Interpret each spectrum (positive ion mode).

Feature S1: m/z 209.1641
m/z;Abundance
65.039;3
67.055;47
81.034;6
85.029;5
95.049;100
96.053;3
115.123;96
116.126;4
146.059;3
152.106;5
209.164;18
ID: Ion C12H21N2O+, likely [M+H]+ of C12H20N2O; structure open. Elutes at 1.6 min.
Possible structures for C12H20N2O [M+H]+ (probability): 1-(2,6-dimethylpiperazin-1-yl)hexa-2,4-dien-1-one, CC=CC=CC(=O)N1C(C)CNCC1C 0.14 | 1-[(2R,5S)-2,5-dimethylpiperazin-1-yl]hexa-2,4-dien-1-one, CC=CC=CC(=O)N1CC(C)NCC1C 0.11 | 1-(3,5-dimethylpiperazin-1-yl)hexa-2,4-dien-1-one, CC=CC=CC(=O)N1CC(C)NC(C)C1 0.04 | not listed 0.71
Fragment ions: 67.055 C5H7+ | 81.034 C5H5O+ | 95.049 C6H7O+ | 115.123 C6H15N2+ | 152.106 C9H14NO+ | 209.164 precursor

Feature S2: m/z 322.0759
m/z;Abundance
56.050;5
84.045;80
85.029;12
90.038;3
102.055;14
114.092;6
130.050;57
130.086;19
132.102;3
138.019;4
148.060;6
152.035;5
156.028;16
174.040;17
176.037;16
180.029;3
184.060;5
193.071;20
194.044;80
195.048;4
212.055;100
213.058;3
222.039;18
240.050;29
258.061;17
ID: Ion C11H16NO10+, likely [M+H]+ of C11H15NO10; structure open. Elutes at 2.0 min.
Possible structures for C11H15NO10 [M+H]+ (probability): O=C(O)CCC(NC(=O)CC(O)(CC(=O)O)C(=O)O)C(=O)O 0.30 | O=C(O)CCC(NC(=O)C(O)(CC(=O)O)CC(=O)O)C(=O)O 0.23 | NC(CCC(=O)O)C(=O)OC(CC(=O)O)(CC(=O)O)C(=O)O 0.05 | not listed 0.42
Fragment ions: 56.050 C3H6N+ | 84.045 C4H6NO+ | 85.029 C4H5O2+ | 102.055 C4H8NO2+ | 114.092 C6H12NO+ | 130.050 C5H8NO3+ | 130.086 C6H12NO2+ | 148.060 C5H10NO4+ | 152.035 C7H6NO3+ | 156.028 C6H6NO4+ | 174.040 C6H8NO5+ | 184.060 C8H10NO4+ | 193.071 C7H13O6+ | 194.044 C9H8NO4+ | 212.055 C9H10NO5+ | 222.039 C10H8NO5+ | 240.050 C10H10NO6+ | 258.061 C10H12NO7+

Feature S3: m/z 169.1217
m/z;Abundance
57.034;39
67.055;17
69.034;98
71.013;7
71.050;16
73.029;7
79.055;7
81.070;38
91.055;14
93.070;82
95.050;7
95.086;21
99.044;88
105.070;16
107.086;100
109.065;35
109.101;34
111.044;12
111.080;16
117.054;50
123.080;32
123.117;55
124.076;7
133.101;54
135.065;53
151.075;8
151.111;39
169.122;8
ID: Ion C10H17O2+, likely [M+H]+ of C10H16O2; structure open. Elutes at 2.0 min.
Fragment ions: 57.034 C3H5O+ | 67.055 C5H7+ | 69.034 C4H5O+ | 71.013 C3H3O2+ | 71.050 C4H7O+ | 73.029 C3H5O2+ | 79.055 C6H7+ | 81.070 C6H9+ | 91.055 C7H7+ | 93.070 C7H9+ | 95.050 C6H7O+ | 95.086 C7H11+ | 99.044 C5H7O2+ | 105.070 C8H9+ | 107.086 C8H11+ | 109.065 C7H9O+ | 109.101 C8H13+ | 111.044 C6H7O2+ | 111.080 C7H11O+ | 123.080 C8H11O+ | 123.117 C9H15+ | 133.101 C10H13+ | 151.111 C10H15O+ | 169.122 precursor

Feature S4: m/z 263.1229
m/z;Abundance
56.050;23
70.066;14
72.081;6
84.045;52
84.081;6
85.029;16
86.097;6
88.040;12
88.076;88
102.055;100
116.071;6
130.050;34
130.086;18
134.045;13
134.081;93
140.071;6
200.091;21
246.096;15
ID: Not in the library, but it fragments like Gamma-Glutamylalanine (CC(NC(=O)CCC(N)C(=O)O)C(=O)O) offset by +44.0262 = +C2H4O. Formula C10H18N2O6, [M+H]+. The link is tentative. Elutes at 1.9 min.
Fragment ions: 56.050 C3H6N+ | 84.045 C4H6NO+ | 84.081 C5H10N+ | 85.029 C4H5O2+ | 88.076 C4H10NO+ | 102.055 C4H8NO2+ | 130.050 C5H8NO3+ | 134.081 C5H12NO3+ | 200.091 C9H14NO4+ | 246.096 C10H16NO6+

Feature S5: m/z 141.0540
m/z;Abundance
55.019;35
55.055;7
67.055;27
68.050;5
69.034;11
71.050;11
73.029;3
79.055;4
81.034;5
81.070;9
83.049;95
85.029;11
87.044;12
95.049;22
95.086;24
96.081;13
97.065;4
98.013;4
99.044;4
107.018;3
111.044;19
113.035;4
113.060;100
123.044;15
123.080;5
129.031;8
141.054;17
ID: Ion formula C7H9O3+; adduct and structure open. May be an in-source fragment. Elutes at 1.9 min.
Fragment ions: 55.019 C3H3O+ | 55.055 C4H7+ | 67.055 C5H7+ | 69.034 C4H5O+ | 71.050 C4H7O+ | 81.034 C5H5O+ | 83.049 C5H7O+ | 85.029 C4H5O2+ | 87.044 C4H7O2+ | 95.049 C6H7O+ | 99.044 C5H7O2+ | 111.044 C6H7O2+ | 113.060 C6H9O2+ | 123.044 C7H7O2+ | 141.054 precursor

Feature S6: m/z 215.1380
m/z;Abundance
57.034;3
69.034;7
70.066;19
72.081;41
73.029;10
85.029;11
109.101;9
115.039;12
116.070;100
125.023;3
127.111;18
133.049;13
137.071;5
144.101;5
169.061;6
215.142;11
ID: Formula C10H18N2O3, ion [M+H]+. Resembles Valylproline (CC(C)C(N)C(=O)N1CCCC1C(=O)O) but not peak for peak; possibly an isomer. Elutes at 1.9 min.
Fragment ions: 70.066 C4H8N+ | 72.081 C4H10N+ | 116.070 C5H10NO2+

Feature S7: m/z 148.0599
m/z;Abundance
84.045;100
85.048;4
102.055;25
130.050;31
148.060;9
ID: glutamic acid, C5H9NO4, [M+H]+, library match (level 2). SMILES NC(CCC(=O)O)C(=O)O. Elutes at 1.8 min.
Fragment ions: 84.045 C4H6NO+ | 102.055 C4H8NO2+ | 130.050 C5H8NO3+ | 148.060 precursor

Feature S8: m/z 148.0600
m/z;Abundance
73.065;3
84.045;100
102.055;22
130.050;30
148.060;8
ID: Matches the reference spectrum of glutamic acid. Formula C5H9NO4, ion [M+H]+, structure NC(CCC(=O)O)C(=O)O. Elutes at 1.9 min.
Fragment ions: 84.045 C4H6NO+ | 102.055 C4H8NO2+ | 130.050 C5H8NO3+ | 148.060 precursor

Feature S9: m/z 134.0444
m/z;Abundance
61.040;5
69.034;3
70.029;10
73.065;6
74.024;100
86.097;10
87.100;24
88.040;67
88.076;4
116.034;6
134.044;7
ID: Best structure, with high confidence: Aspartic acid, NC(CC(=O)O)C(=O)O (C4H7NO4, [M+H]+). Class: Carboxylic acids and derivatives. Elutes at 1.6 min.
Possible structures for C4H7NO4 [M+H]+ (probability): Aspartic acid, NC(CC(=O)O)C(=O)O 0.94 | not listed 0.06
Fragment ions: 70.029 C3H4NO+ | 74.024 C2H4NO2+ | 88.040 C3H6NO2+ | 116.034 C4H6NO3+ | 134.044 precursor

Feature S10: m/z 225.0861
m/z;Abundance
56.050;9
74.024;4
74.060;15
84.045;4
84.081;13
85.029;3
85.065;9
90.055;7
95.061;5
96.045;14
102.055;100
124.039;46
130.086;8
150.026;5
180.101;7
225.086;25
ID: Ion formula C10H13N2O4+; adduct and structure open. Elutes at 1.4 min.
Fragment ions: 56.050 C3H6N+ | 74.024 C2H4NO2+ | 74.060 C3H8NO+ | 84.081 C5H10N+ | 85.065 C5H9O+ | 90.055 C3H8NO2+ | 95.061 C5H7N2+ | 96.045 C5H6NO+ | 102.055 C4H8NO2+ | 124.039 C6H6NO2+ | 225.086 precursor

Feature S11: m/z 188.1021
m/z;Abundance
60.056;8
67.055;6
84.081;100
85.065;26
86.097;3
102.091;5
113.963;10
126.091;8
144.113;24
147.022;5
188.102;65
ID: Ion formula C7H14N3O3+; adduct and structure open. Elutes at 1.8 min.
Possible structures for C7H13N3O3 [M+H]+ (probability): 5-guanidino-3-methyl-2-oxopentanoic acid, CC(CCNC(=N)N)C(=O)C(=O)O 0.16 | 6-(diaminomethylideneamino)-2-oxohexanoic acid, NC(N)=NCCCCC(=O)C(=O)O 0.11 | not listed 0.73
Fragment ions: 67.055 C5H7+ | 84.081 C5H10N+ | 85.065 C5H9O+ | 102.091 C5H12NO+ | 144.113 C6H14N3O+ | 188.102 precursor

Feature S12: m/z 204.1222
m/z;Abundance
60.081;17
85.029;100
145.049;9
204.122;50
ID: Putatively Acetylcarnitine (C9H18NO4, [M]+): CC(=O)OC(CC(=O)O)C[N+](C)(C)C Shorthand CAR 2:0. Belongs to Fatty Acyls. Elutes at 1.4 min.
Fragment ions: 60.081 C3H10N+ protonated trimethylamine | 85.029 C4H5O2+ acylcarnitine marker | 145.049 C6H9O4+ (*CC(CC(=O)O)OC(C)=O) | 204.122 precursor

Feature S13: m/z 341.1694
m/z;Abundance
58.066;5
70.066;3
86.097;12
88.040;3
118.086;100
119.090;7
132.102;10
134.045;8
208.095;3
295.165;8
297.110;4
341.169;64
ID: Ion formula probably C16H25N2O6+. Elutes at 1.8 min.
Fragment ions: 58.066 C3H8N+ | 86.097 C5H12N+ | 118.086 C5H12NO2+ | 132.102 C6H14NO2+ | 134.045 C4H8NO4+ | 295.165 C15H23N2O4+ | 341.169 precursor

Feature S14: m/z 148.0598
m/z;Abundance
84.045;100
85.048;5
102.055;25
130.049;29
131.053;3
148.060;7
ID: [M+H]+ of glutamic acid (C5H9NO4); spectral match. C(=O)(O)CCC(N)C(=O)O. Belongs to Carboxylic acids and derivatives. Elutes at 1.6 min.
Fragment ions: 84.045 C4H6NO+ | 102.055 C4H8NO2+ | 130.049 C5H8NO3+ | 148.060 precursor

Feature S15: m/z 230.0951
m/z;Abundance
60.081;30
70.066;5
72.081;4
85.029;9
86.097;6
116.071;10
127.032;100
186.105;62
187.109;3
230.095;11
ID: Ion formula C9H16N3O2S+; adduct and structure open. Class: Carboxylic acids and derivatives. Elutes at 1.8 min.
Fragment ions: 60.081 C3H10N+ | 70.066 C4H8N+ | 85.029 C4H5O2+ | 86.097 C5H12N+ | 116.071 C5H10NO2+ | 127.032 C5H7N2S+ | 186.105 C8H16N3S+ | 230.095 precursor

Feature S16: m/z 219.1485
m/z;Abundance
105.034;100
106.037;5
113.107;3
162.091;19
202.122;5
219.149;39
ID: Ion formula C13H19N2O+; adduct and structure open. Class: Benzene and substituted derivatives. Elutes at 1.6 min.
Fragment ions: 105.034 C7H5O+ | 162.091 C10H12NO+ | 202.122 C13H16NO+ | 219.149 precursor

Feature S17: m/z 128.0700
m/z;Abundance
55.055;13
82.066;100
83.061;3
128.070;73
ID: Ion formula C6H10NO2+; adduct and structure open. Elutes at 1.6 min.
Fragment ions: 55.055 C4H7+ | 82.066 C5H8N+ | 128.070 precursor

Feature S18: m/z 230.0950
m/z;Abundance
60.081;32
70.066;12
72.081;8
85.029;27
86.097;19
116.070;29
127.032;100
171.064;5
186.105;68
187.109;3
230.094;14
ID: Ion formula C9H16N3O2S+; adduct and structure open. Class: Carboxylic acids and derivatives. Elutes at 1.7 min.
Fragment ions: 60.081 C3H10N+ | 70.066 C4H8N+ | 72.081 C4H10N+ | 85.029 C4H5O2+ | 86.097 C5H12N+ | 116.070 C5H10NO2+ | 127.032 C5H7N2S+ | 186.105 C8H16N3S+ | 230.094 precursor

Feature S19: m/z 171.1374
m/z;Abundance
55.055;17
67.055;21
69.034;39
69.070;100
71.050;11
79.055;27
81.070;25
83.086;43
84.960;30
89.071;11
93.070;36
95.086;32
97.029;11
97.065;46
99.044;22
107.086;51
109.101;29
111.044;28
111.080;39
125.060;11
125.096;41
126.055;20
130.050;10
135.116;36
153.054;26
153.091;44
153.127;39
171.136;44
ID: Ion formula C10H19O2+; adduct and structure open. Elutes at 2.0 min.
Fragment ions: 55.055 C4H7+ | 67.055 C5H7+ | 69.034 C4H5O+ | 69.070 C5H9+ | 71.050 C4H7O+ | 79.055 C6H7+ | 81.070 C6H9+ | 83.086 C6H11+ | 93.070 C7H9+ | 95.086 C7H11+ | 97.065 C6H9O+ | 99.044 C5H7O2+ | 107.086 C8H11+ | 109.101 C8H13+ | 111.080 C7H11O+ | 125.096 C8H13O+ | 135.116 C10H15+ | 153.127 C10H17O+ | 171.136 precursor

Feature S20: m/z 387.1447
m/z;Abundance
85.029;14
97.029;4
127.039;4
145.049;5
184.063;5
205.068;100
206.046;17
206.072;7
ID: Unassigned. Elutes at 1.9 min.

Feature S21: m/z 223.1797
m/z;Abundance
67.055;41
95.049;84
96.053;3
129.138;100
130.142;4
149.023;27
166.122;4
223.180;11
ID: Ion C13H23N2O+, likely [M+H]+ of C13H22N2O; structure open. Elutes at 1.8 min.
Possible structures for C13H22N2O [M+H]+ (probability): Nigragillin, CC=CC=CC(=O)N1CC(C)N(C)CC1C 0.28 | 1-(2,4,6-trimethylpiperazin-1-yl)hexa-2,4-dien-1-one, CC=CC=CC(=O)N1C(C)CN(C)CC1C 0.10 | not listed 0.62
Fragment ions: 67.055 C5H7+ | 95.049 C6H7O+ | 129.138 C7H17N2+ | 223.180 precursor

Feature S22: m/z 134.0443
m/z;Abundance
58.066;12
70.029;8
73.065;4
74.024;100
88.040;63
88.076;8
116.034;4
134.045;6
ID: Ion formula C4H8NO4+; adduct and structure open. Class: Carboxylic acids and derivatives. Elutes at 1.4 min.
Fragment ions: 70.029 C3H4NO+ | 74.024 C2H4NO2+ | 88.040 C3H6NO2+ | 134.045 precursor

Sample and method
Listed for the study as a whole: Bacteria, Fungi
Mass spectrometer: Q Exactive Plus
Setting: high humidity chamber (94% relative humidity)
Material: building material coupon swab
Title: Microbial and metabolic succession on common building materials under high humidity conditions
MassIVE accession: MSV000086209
